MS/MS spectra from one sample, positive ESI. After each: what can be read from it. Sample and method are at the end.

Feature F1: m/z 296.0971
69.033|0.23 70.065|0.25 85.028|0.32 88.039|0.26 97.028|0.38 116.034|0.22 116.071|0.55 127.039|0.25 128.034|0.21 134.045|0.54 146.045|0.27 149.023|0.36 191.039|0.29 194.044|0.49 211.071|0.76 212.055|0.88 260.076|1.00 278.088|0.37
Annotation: Likely formula C10H17NO9 ([M+H]+, ion C10H18NO9+). Class: Carboxylic acids and derivatives. Confidence 0.94. RT = 1.4 min.
Peak assignments: m/z 69.033 C4H5O+; m/z 70.065 C4H8N+; m/z 85.028 C4H5O2+; m/z 88.039 C3H6NO2+; m/z 97.028 C5H5O2+; m/z 116.034 C4H6NO3+; m/z 116.071 C5H10NO2+; m/z 127.039 C6H7O3+; m/z 128.034 C5H6NO3+; m/z 134.045 C4H8NO4+; m/z 146.045 C5H8NO4+; m/z 149.023 C8H5O3+; m/z 194.044 C9H8NO4+; m/z 212.055 C9H10NO5+ (CH8O4 lost); m/z 260.076 C10H14NO7+ (2 H2O lost); m/z 278.088 C10H16NO8+ (H2O lost)

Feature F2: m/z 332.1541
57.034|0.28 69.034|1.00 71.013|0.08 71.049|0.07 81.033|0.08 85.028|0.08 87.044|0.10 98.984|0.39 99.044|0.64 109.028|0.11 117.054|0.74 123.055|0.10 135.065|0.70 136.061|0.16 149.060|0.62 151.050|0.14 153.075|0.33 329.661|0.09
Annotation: Likely formula C11H22O10 ([M+NH4]+, ion C11H26NO10+). Confidence 0.93. RT = 1.4 min.
Peak assignments: m/z 57.034 C3H5O+; m/z 69.034 C4H5O+; m/z 71.013 C3H3O2+; m/z 71.049 C4H7O+; m/z 81.033 C5H5O+; m/z 85.028 C4H5O2+; m/z 87.044 C4H7O2+; m/z 99.044 C5H7O2+; m/z 109.028 C6H5O2+; m/z 117.054 C5H9O3+; m/z 135.065 C5H11O4+; m/z 149.060 C9H9O2+; m/z 153.075 C5H13O5+

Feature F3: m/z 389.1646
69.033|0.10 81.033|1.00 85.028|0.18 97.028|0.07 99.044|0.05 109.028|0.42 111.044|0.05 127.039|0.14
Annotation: Ion formula C14H29O12+; adduct and structure open. Class: Organooxygen compounds. Confidence 1.00. RT = 1.5 min.
Structure candidates for C7H14O6 [2M+H]+, most likely first: 0.30 Quebrachitol, COC1C(O)C(O)C(O)C(O)C1O; 0.70 not listed
Peak assignments: m/z 69.033 C4H5O+; m/z 81.033 C5H5O+; m/z 85.028 C4H5O2+; m/z 97.028 C5H5O2+; m/z 99.044 C5H7O2+; m/z 109.028 C6H5O2+; m/z 111.044 C6H7O2+; m/z 127.039 C6H7O3+

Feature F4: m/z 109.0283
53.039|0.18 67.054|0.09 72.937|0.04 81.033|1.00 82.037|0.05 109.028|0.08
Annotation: Ion formula C6H5O2+; adduct and structure open. Confidence 1.00. RT = 1.6 min.
Structure candidates, most likely first: 0.27 1,4-benzoquinone, O=C1C=CC(=O)C=C1 as [M+H]+; 0.10 5-Hydroxymethyl-2-furancarboxaldehyde, O=Cc1ccc(CO)o1 as [M+H-H2O]+; 0.06 1,2-Benzoquinone, O=C1C=CC=CC1=O as [M+H]+; 0.57 not listed
Peak assignments: m/z 53.039 C4H5+ (C2O2 lost); m/z 81.033 C5H5O+ (CO lost); m/z 109.028 precursor

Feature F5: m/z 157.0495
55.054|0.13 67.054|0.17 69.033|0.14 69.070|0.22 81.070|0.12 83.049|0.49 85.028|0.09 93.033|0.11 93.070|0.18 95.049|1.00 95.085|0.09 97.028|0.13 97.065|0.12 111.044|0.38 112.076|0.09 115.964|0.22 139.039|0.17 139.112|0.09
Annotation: Ion formula C7H9O4+; adduct and structure open. Confidence 1.00. RT = 1.4 min.
Peak assignments: m/z 55.054 C4H7+; m/z 67.054 C5H7+ (C2H2O4 lost); m/z 69.033 C4H5O+ (C3H4O3 lost); m/z 69.070 C5H9+ (C2O4 lost); m/z 83.049 C5H7O+ (C2H2O3 lost); m/z 85.028 C4H5O2+ (C3H4O2 lost); m/z 93.033 C6H5O+ (CH2O2 + H2O lost); m/z 95.049 C6H7O+ (CH2O3 lost); m/z 97.028 C5H5O2+ (C2H4O2 lost); m/z 111.044 C6H7O2+ (CH2O2 lost); m/z 139.039 C7H7O3+ (H2O lost)

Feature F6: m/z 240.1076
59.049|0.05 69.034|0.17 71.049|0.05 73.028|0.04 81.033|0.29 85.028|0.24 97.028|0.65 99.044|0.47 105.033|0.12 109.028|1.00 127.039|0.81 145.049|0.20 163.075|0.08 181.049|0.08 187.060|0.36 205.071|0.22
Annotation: Likely formula C8H14O7 ([M+NH4]+, ion C8H18NO7+). Confidence 0.99. RT = 1.5 min.
Peak assignments: m/z 59.049 C3H7O+; m/z 69.034 C4H5O+; m/z 71.049 C4H7O+; m/z 73.028 C3H5O2+; m/z 81.033 C5H5O+; m/z 85.028 C4H5O2+; m/z 97.028 C5H5O2+; m/z 99.044 C5H7O2+; m/z 105.033 C7H5O+; m/z 109.028 C6H5O2+; m/z 127.039 C6H7O3+; m/z 145.049 C6H9O4+ (C2H9NO3 lost); m/z 187.060 C8H11O5+ (2 H2O + NH3 lost); m/z 205.071 C8H13O6+ (H2O + NH3 lost)

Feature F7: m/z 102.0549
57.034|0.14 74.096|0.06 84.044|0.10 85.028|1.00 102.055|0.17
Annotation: Ion formula C4H8NO2+; adduct and structure open. Confidence 1.00. RT = 1.5 min.
Peak assignments: m/z 57.034 C3H5O+ (CH3NO lost); m/z 84.044 C4H6NO+ (H2O lost); m/z 85.028 C4H5O2+ (NH3 lost); m/z 102.055 precursor

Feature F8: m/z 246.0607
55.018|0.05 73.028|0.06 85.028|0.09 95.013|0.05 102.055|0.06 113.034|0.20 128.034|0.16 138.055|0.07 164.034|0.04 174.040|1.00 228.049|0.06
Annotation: Ion formula C9H12NO7+; adduct and structure open. Confidence 0.99. RT = 1.6 min.
Peak assignments: m/z 55.018 C3H3O+; m/z 73.028 C3H5O2+; m/z 85.028 C4H5O2+; m/z 95.013 C5H3O2+; m/z 102.055 C4H8NO2+; m/z 128.034 C5H6NO3+; m/z 138.055 C7H8NO2+; m/z 164.034 C8H6NO3+ (CH6O4 lost); m/z 174.040 C6H8NO5+ (C3H4O2 lost); m/z 228.049 C9H10NO6+ (H2O lost)

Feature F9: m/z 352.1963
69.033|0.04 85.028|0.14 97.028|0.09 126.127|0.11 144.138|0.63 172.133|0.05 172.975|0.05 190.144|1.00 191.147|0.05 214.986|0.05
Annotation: Likely formula C15H29NO8 ([M+H]+, ion C15H30NO8+). Confidence 0.97. RT = 1.6 min.
Peak assignments: m/z 69.033 C4H5O+; m/z 85.028 C4H5O2+; m/z 97.028 C5H5O2+; m/z 126.127 C8H16N+; m/z 144.138 C8H18NO+; m/z 172.133 C9H18NO2+; m/z 190.144 C9H20NO3+

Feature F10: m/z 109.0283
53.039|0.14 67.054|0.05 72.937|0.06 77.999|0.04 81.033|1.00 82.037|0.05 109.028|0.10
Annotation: Ion formula C6H5O2+; adduct and structure open. Confidence 1.00. RT = 1.2 min.
Structure candidates, most likely first: 0.27 1,4-benzoquinone, O=C1C=CC(=O)C=C1 as [M+H]+; 0.10 5-Hydroxymethyl-2-furancarboxaldehyde, O=Cc1ccc(CO)o1 as [M+H-H2O]+; 0.06 1,2-Benzoquinone, O=C1C=CC=CC1=O as [M+H]+; 0.57 not listed
Peak assignments: m/z 53.039 C4H5+ (C2O2 lost); m/z 81.033 C5H5O+ (CO lost); m/z 109.028 precursor

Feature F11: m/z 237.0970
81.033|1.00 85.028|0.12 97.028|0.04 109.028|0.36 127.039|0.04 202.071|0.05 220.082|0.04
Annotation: Likely formula C9H16O7 ([M+H]+, ion C9H17O7+). Class: Organooxygen compounds. Confidence 0.98. RT = 1.4 min.
Structure candidates for C9H16O7 [M+H]+, most likely first: 0.18 COC1C(O)C(O)C(O)C(O)C1OC(C)=O; 0.05 [(3R,6R)-3,4,6-trihydroxy-5-methoxyoxan-2-yl]methyl acetate, COC1C(O)OC(COC(C)=O)C(O)C1O; 0.77 not listed
Peak assignments: m/z 81.033 C5H5O+; m/z 85.028 C4H5O2+; m/z 97.028 C5H5O2+; m/z 109.028 C6H5O2+; m/z 127.039 C6H7O3+

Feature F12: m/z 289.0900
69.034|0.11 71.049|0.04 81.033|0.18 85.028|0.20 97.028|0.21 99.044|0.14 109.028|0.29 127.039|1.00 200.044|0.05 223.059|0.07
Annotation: Ion formula C12H17O8+; adduct and structure open. Confidence 1.00. RT = 1.3 min.
Peak assignments: m/z 69.034 C4H5O+; m/z 71.049 C4H7O+; m/z 81.033 C5H5O+; m/z 85.028 C4H5O2+; m/z 97.028 C5H5O2+; m/z 99.044 C5H7O2+; m/z 109.028 C6H5O2+; m/z 127.039 C6H7O3+; m/z 223.059 C11H11O5+ (CH6O3 lost)

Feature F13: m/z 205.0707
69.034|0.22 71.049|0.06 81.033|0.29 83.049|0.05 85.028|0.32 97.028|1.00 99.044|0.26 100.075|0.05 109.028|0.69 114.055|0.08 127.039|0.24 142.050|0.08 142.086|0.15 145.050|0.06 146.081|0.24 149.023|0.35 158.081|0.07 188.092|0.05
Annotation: Ion formula C8H13O6+; adduct and structure open. Confidence 1.00. RT = 1.6 min.
Peak assignments: m/z 69.034 C4H5O+; m/z 71.049 C4H7O+; m/z 81.033 C5H5O+; m/z 83.049 C5H7O+; m/z 85.028 C4H5O2+; m/z 97.028 C5H5O2+; m/z 99.044 C5H7O2+; m/z 109.028 C6H5O2+ (C2H8O4 lost); m/z 127.039 C6H7O3+ (C2H6O3 lost); m/z 145.050 C6H9O4+ (C2H4O2 lost)

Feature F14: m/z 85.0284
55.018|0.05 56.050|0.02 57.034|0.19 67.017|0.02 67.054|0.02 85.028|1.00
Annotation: Ion formula C4H5O2+; adduct and structure open. Possibly formed in the source. Confidence 1.00. RT = 1.6 min.
Peak assignments: m/z 55.018 C3H3O+ (CH2O lost); m/z 57.034 C3H5O+ (CO lost); m/z 85.028 precursor

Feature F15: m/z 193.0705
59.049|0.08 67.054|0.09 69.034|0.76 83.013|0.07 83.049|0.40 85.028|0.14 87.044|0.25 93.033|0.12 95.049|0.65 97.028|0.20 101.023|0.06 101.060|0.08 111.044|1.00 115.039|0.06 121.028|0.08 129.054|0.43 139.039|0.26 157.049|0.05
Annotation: C7H12O6, seen as [M+H]+. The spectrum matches Quinic acid, OC1CC(O)(C(=O)O)CC(O)C1O (MSI level 2). Compound class: Organooxygen compounds. RT = 1.6 min.
Peak assignments: m/z 67.054 C5H7+; m/z 69.034 C4H5O+; m/z 83.049 C5H7O+; m/z 85.028 C4H5O2+; m/z 87.044 C4H7O2+; m/z 93.033 C6H5O+; m/z 95.049 C6H7O+ (CH6O5 lost); m/z 97.028 C5H5O2+ (C2H8O4 lost); m/z 101.060 C5H9O2+ (C2H4O4 lost); m/z 111.044 C6H7O2+ (CH6O4 lost); m/z 115.039 C5H7O3+ (C2H6O3 lost); m/z 121.028 C7H5O2+ (H8O4 lost); m/z 129.054 C6H9O3+ (CH2O2 + H2O lost); m/z 139.039 C7H7O3+ (3 H2O lost); m/z 157.049 C7H9O4+ (2 H2O lost)

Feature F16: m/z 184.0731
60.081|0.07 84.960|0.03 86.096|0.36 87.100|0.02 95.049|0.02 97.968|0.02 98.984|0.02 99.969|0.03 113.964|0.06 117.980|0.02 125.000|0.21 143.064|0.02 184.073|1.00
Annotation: Ion formula C5H15NO4P+; adduct and structure open. Class: Organonitrogen compounds. Confidence 1.00. RT = 1.2 min.
Peak assignments: m/z 60.081 C3H10N+; m/z 86.096 C5H12N+ (H3PO4 lost); m/z 98.984 H4O4P+ (C5H11N lost); m/z 125.000 C2H6O4P+ (C3H9N lost); m/z 184.073 precursor

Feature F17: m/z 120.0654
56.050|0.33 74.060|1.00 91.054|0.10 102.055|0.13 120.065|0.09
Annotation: Likely formula C4H9NO3 ([M+H]+, ion C4H10NO3+). Class: Carboxylic acids and derivatives. Confidence 0.99. RT = 1.3 min.
Structure candidates for C4H9NO3 [M+H]+, most likely first: 0.16 threonine, CC(O)C(N)C(=O)O; 0.84 not listed
Peak assignments: m/z 56.050 C3H6N+ (CH2O2 + H2O lost); m/z 74.060 C3H8NO+ (CH2O2 lost); m/z 102.055 C4H8NO2+ (H2O lost); m/z 120.065 precursor

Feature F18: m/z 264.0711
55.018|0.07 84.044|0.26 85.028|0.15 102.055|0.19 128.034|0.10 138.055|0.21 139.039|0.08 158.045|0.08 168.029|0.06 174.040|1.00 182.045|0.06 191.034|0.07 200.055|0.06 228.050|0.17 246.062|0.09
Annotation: Tentative composition C9H14NO8+. Confidence 0.76. RT = 1.5 min.
Peak assignments: m/z 55.018 C3H3O+; m/z 84.044 C4H6NO+; m/z 85.028 C4H5O2+; m/z 102.055 C4H8NO2+; m/z 128.034 C5H6NO3+; m/z 138.055 C7H8NO2+; m/z 139.039 C7H7O3+; m/z 158.045 C6H8NO4+; m/z 168.029 C7H6NO4+ (C2H8O4 lost); m/z 174.040 C6H8NO5+ (C3H6O3 lost); m/z 182.045 C8H8NO4+ (CH6O4 lost); m/z 200.055 C8H10NO5+ (CH2O2 + H2O lost); m/z 228.050 C9H10NO6+ (2 H2O lost); m/z 246.062 C9H12NO7+ (H2O lost)

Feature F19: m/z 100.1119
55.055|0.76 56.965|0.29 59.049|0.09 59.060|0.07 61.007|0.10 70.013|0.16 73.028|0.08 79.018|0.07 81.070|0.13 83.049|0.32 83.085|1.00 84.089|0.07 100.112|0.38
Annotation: Ion formula C6H14N+; adduct and structure open. Class: Organonitrogen compounds. Confidence 0.99. RT = 1.3 min.
Peak assignments: m/z 55.055 C4H7+ (C2H7N lost); m/z 83.085 C6H11+ (NH3 lost); m/z 100.112 precursor

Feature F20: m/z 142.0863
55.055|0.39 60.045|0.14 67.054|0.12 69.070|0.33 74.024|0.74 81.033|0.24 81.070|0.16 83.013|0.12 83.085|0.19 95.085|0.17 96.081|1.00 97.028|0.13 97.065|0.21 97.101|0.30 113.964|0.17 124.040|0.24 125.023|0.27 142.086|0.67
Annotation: Ion formula C7H12NO2+; adduct and structure open. Class: Carboxylic acids and derivatives. Confidence 1.00. RT = 1.6 min.
Peak assignments: m/z 55.055 C4H7+ (C3H5NO2 lost); m/z 60.045 C2H6NO+ (C5H6O lost); m/z 67.054 C5H7+ (C2H5NO2 lost); m/z 69.070 C5H9+ (C2H3NO2 lost); m/z 74.024 C2H4NO2+ (C5H8 lost); m/z 81.033 C5H5O+ (C2H7NO lost); m/z 81.070 C6H9+ (CH3NO2 lost); m/z 83.013 C4H3O2+ (C3H9N lost); m/z 83.085 C6H11+ (CHNO2 lost); m/z 96.081 C6H10N+ (CH2O2 lost); m/z 97.028 C5H5O2+ (C2H7N lost); m/z 97.065 C6H9O+ (CH3NO lost); m/z 142.086 precursor

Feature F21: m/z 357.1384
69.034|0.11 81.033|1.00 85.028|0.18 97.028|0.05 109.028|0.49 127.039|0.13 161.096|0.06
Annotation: Likely formula C13H24O11 ([M+H]+, ion C13H25O11+). Confidence 0.99. RT = 1.3 min.
Peak assignments: m/z 69.034 C4H5O+; m/z 81.033 C5H5O+; m/z 85.028 C4H5O2+; m/z 97.028 C5H5O2+; m/z 109.028 C6H5O2+; m/z 127.039 C6H7O3+; m/z 161.096 C11H13O+

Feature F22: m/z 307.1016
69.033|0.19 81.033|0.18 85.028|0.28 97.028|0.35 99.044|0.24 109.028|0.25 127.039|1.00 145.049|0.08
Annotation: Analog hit: 2-methyl-3-[(2S,3R,4S,5S,6R)-3,4,5-trihydroxy-6-(hydroxymethyl)oxan-2-yl]oxypyran-4-one | Cc1occc(=O)c1OC1OC(CO)C(O)C(O)C1O | [M+H]+ | delta +18.0106 | +H2O. That gives C12H19O9+. The scaffold is a hypothesis. RT = 1.3 min.
Peak assignments: m/z 69.033 C4H5O+; m/z 81.033 C5H5O+; m/z 85.028 C4H5O2+; m/z 97.028 C5H5O2+; m/z 99.044 C5H7O2+; m/z 109.028 C6H5O2+; m/z 127.039 C6H7O3+; m/z 145.049 C6H9O4+

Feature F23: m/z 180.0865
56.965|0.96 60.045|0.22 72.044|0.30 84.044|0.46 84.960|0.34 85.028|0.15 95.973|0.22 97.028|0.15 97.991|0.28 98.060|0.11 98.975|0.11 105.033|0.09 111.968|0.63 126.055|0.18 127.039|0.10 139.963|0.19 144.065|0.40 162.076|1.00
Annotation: Likely formula C6H13NO5 ([M+H]+, ion C6H14NO5+). Confidence 0.99. RT = 1.1 min.
Structure candidates for C6H13NO5 [M+H]+, most likely first: 0.09 2-amino-3,4,5,6-tetrahydroxyhexanal, NC(C=O)C(O)C(O)C(O)CO; 0.09 Glucosamine, NC1C(O)OC(CO)C(O)C1O; 0.82 not listed
Peak assignments: m/z 60.045 C2H6NO+; m/z 72.044 C3H6NO+; m/z 84.044 C4H6NO+ (C2H8O4 lost); m/z 85.028 C4H5O2+ (C2H9NO3 lost); m/z 97.028 C5H5O2+ (CH9NO3 lost); m/z 98.060 C5H8NO+ (CH6O4 lost); m/z 126.055 C6H8NO2+ (3 H2O lost); m/z 127.039 C6H7O3+ (2 H2O + NH3 lost); m/z 144.065 C6H10NO3+ (2 H2O lost); m/z 162.076 C6H12NO4+ (H2O lost)

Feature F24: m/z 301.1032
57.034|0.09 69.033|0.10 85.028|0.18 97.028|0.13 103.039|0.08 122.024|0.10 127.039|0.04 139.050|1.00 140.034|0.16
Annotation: Likely formula C12H16N2O7 ([M+H]+, ion C12H17N2O7+). Confidence 0.98. RT = 1.5 min.
Peak assignments: m/z 57.034 C3H5O+; m/z 69.033 C4H5O+; m/z 85.028 C4H5O2+; m/z 97.028 C5H5O2+; m/z 103.039 C4H7O3+; m/z 122.024 C6H4NO2+; m/z 127.039 C6H7O3+; m/z 139.050 C6H7N2O2+; m/z 140.034 C6H6NO3+

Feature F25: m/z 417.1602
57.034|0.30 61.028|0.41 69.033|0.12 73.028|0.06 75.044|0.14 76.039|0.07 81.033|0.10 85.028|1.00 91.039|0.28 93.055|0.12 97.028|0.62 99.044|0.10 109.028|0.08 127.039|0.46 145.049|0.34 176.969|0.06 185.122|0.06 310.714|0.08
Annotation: Likely formula C15H28O13 ([M+H]+, ion C15H29O13+). Class: Glycerolipids. Confidence 0.94. RT = 1.4 min.
Peak assignments: m/z 57.034 C3H5O+; m/z 61.028 C2H5O2+; m/z 69.033 C4H5O+; m/z 73.028 C3H5O2+; m/z 75.044 C3H7O2+; m/z 81.033 C5H5O+; m/z 85.028 C4H5O2+; m/z 91.039 C3H7O3+; m/z 93.055 C3H9O3+; m/z 97.028 C5H5O2+; m/z 99.044 C5H7O2+; m/z 109.028 C6H5O2+; m/z 127.039 C6H7O3+; m/z 145.049 C6H9O4+

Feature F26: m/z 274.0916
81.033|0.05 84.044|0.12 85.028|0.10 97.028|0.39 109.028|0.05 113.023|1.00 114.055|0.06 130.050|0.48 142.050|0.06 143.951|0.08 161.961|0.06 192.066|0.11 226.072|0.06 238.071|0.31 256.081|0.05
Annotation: Ion formula C11H16NO7+; adduct and structure open. Confidence 0.99. RT = 1.6 min.
Structure candidates for C11H17NO8 [M+H-H2O]+, most likely first: 0.12 N-Fructosyl pyroglutamate, O=C(O)C1CCC(=O)N1CC1(O)OC(CO)C(O)C1O; 0.07 O=C(O)C1CCC(=O)N1CC1(O)OCC(O)C(O)C1O; 0.04 O=C(CN1C(=O)CCC1C(=O)O)C(O)C(O)C(O)CO; 0.77 not listed
Peak assignments: m/z 81.033 C5H5O+; m/z 84.044 C4H6NO+; m/z 85.028 C4H5O2+; m/z 97.028 C5H5O2+; m/z 109.028 C6H5O2+; m/z 113.023 C5H5O3+; m/z 114.055 C5H8NO2+; m/z 130.050 C5H8NO3+; m/z 142.050 C6H8NO3+; m/z 192.066 C10H10NO3+ (CH6O4 lost); m/z 226.072 C10H12NO5+ (CH4O2 lost); m/z 238.071 C11H12NO5+ (2 H2O lost); m/z 256.081 C11H14NO6+ (H2O lost)

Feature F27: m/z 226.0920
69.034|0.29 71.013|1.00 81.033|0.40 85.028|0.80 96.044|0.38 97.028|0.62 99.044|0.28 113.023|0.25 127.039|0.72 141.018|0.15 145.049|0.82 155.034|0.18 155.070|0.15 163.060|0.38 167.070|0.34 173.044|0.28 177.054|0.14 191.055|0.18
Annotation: Ion formula C7H16NO7+; adduct and structure open. Confidence 0.98. RT = 1.6 min.
Peak assignments: m/z 69.034 C4H5O+; m/z 71.013 C3H3O2+; m/z 81.033 C5H5O+; m/z 85.028 C4H5O2+; m/z 97.028 C5H5O2+; m/z 99.044 C5H7O2+; m/z 113.023 C5H5O3+; m/z 127.039 C6H7O3+ (CH9NO4 lost); m/z 141.018 C6H5O4+ (CH11NO3 lost); m/z 145.049 C6H9O4+ (CH7NO3 lost); m/z 155.034 C7H7O4+ (H9NO3 lost); m/z 163.060 C6H11O5+ (CH5NO2 lost); m/z 173.044 C7H9O5+ (2 H2O + NH3 lost); m/z 191.055 C7H11O6+ (H2O + NH3 lost)

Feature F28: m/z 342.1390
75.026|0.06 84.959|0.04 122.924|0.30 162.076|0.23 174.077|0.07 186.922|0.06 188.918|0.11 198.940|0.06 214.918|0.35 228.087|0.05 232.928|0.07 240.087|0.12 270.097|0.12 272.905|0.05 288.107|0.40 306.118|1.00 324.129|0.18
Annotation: Likely formula C12H23NO10 ([M+H]+, ion C12H24NO10+). Confidence 0.93. RT = 1.0 min.
Structure candidates for C12H23NO10 [M+H]+, most likely first: 0.07 O=CC(O)C(O)C(O)C(O)CNC(C=O)C(O)C(O)C(O)CO (in silico); 0.06 O=C(CNC1C(O)OC(CO)C(O)C1O)C(O)C(O)C(O)CO; 0.04 NC(C=O)C(O)C(OC1OC(CO)C(O)C(O)C1O)C(O)CO; 0.04 NC1C(OC(C(O)C=O)C(O)C(O)CO)OC(CO)C(O)C1O; 0.79 not listed
Peak assignments: m/z 162.076 C6H12NO4+; m/z 174.077 C7H12NO4+; m/z 228.087 C10H14NO5+; m/z 240.087 C11H14NO5+; m/z 270.097 C12H16NO6+ (H8O4 lost); m/z 288.107 C12H18NO7+ (3 H2O lost); m/z 306.118 C12H20NO8+ (2 H2O lost); m/z 324.129 C12H22NO9+ (H2O lost)

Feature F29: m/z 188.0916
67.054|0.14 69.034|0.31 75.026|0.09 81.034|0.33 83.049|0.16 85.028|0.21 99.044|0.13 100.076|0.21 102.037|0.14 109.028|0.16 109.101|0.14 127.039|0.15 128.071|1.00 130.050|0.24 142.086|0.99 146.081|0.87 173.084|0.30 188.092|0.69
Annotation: Likely formula C8H13NO4 ([M+H]+, ion C8H14NO4+). Confidence 0.84. RT = 1.5 min.
Peak assignments: m/z 67.054 C5H7+; m/z 69.034 C4H5O+; m/z 81.034 C5H5O+; m/z 83.049 C5H7O+; m/z 85.028 C4H5O2+; m/z 99.044 C5H7O2+ (C3H7NO2 lost); m/z 100.076 C5H10NO+ (C3H4O3 lost); m/z 109.028 C6H5O2+ (C2H9NO2 lost); m/z 127.039 C6H7O3+ (C2H7NO lost); m/z 128.071 C6H10NO2+ (C2H4O2 lost); m/z 130.050 C5H8NO3+ (C3H6O lost); m/z 142.086 C7H12NO2+ (CH2O2 lost); m/z 146.081 C6H12NO3+ (C2H2O lost); m/z 188.092 precursor

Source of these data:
Listed for the study as a whole: Bacteria, Fungi
Instrument: Q Exactive Plus
Extract: 50% methanol soak
Material: wood shavings extract
Method: reverse phase LC-MS/MS, Q Exactive Plus
Data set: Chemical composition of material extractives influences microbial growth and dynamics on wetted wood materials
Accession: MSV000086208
